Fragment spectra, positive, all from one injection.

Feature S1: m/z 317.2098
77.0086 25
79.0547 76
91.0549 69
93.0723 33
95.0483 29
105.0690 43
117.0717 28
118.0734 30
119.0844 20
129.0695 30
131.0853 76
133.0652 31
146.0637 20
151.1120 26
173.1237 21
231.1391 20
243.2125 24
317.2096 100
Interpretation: Composition C20H29O3+; not identified further. Estimated probability 0.93. Retention 4.0 min.
Annotated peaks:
  317.2096 precursor
  243.2125 C18H27+
  231.1391 C15H19O2+
  151.1120 C10H15O+
  133.0652 C9H9O+
  131.0853 C10H11+
  129.0695 C10H9+
  119.0844 C9H11+
  105.0690 C8H9+
  95.0483 C6H7O+
  91.0549 C7H7+
  79.0547 C6H7+

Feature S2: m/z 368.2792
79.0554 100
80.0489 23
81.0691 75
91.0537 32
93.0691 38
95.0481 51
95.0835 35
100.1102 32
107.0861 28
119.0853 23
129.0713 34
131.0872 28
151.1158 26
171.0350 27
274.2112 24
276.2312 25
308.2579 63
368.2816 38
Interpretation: Composition C21H38NO4+; not identified further. Estimated probability 0.94. Retention 4.0 min.
Annotated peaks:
  368.2816 precursor
  308.2579 C19H34NO2+
  276.2312 C18H30NO+
  129.0713 C10H9+
  119.0853 C9H11+
  107.0861 C8H11+
  95.0481 C6H7O+
  93.0691 C7H9+
  91.0537 C7H7+
  81.0691 C6H9+
  80.0489 C5H6N+
  79.0554 C6H7+

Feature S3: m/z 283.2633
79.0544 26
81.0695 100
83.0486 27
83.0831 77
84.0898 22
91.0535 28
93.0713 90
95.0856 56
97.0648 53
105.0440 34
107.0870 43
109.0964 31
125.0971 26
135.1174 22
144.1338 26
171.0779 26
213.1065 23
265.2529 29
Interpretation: Composition C18H35O2+; not identified further. Estimated probability 1.00. Retention 4.3 min.
Annotated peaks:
  265.2529 C18H33O+
  135.1174 C10H15+
  125.0971 C8H13O+
  107.0870 C8H11+
  97.0648 C6H9O+
  95.0856 C7H11+
  93.0713 C7H9+
  91.0535 C7H7+
  83.0486 C5H7O+
  81.0695 C6H9+
  79.0544 C6H7+
Ranked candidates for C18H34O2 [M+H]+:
  5-tetradecyloxolan-2-one, CCCCCCCCCCCCCCC1CCC(=O)O1 (0.24)
  none of these (0.76)

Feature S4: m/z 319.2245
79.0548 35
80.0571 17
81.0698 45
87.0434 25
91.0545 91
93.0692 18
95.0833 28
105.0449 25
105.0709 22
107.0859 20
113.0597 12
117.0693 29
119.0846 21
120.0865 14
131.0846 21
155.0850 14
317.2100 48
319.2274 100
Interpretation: Composition C18H32NaO3+; not identified further. This ion alone may not settle the call. Estimated probability 0.98. Retention 3.8 min.
Annotated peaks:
  319.2274 precursor
  117.0693 C9H9+
  113.0597 C6H9O2+
  107.0859 C8H11+
  105.0709 C8H9+
  93.0692 C7H9+
  91.0545 C7H7+
  87.0434 C4H7O2+
  81.0698 C6H9+
  79.0548 C6H7+

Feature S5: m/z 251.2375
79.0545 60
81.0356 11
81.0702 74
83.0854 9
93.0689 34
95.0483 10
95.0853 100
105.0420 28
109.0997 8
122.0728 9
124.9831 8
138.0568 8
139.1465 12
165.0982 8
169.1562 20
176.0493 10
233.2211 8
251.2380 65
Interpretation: Composition C17H31O+; not identified further. Estimated probability 0.98. Retention 3.7 min.
Annotated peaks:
  251.2380 precursor
  139.1465 C10H19+
  109.0997 C8H13+
  95.0853 C7H11+
  95.0483 C6H7O+
  93.0689 C7H9+
  83.0854 C6H11+
  81.0702 C6H9+
  79.0545 C6H7+

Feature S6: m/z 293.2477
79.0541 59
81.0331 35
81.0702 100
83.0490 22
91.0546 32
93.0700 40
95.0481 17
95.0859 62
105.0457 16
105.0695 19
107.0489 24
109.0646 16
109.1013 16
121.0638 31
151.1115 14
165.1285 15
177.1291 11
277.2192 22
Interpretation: Composition C19H33O2+; not identified further. Estimated probability 0.99. Retention 3.9 min.
Annotated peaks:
  165.1285 C11H17O+
  151.1115 C10H15O+
  121.0638 C8H9O+
  109.1013 C8H13+
  109.0646 C7H9O+
  107.0489 C7H7O+
  105.0695 C8H9+
  95.0859 C7H11+
  95.0481 C6H7O+
  93.0700 C7H9+
  91.0546 C7H7+
  83.0490 C5H7O+
  81.0702 C6H9+
  81.0331 C5H5O+
  79.0541 C6H7+

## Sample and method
Sample origin: Mus musculus
Acquired on: maXis
Health: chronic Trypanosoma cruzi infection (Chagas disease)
Material: heart tissue
Dataset: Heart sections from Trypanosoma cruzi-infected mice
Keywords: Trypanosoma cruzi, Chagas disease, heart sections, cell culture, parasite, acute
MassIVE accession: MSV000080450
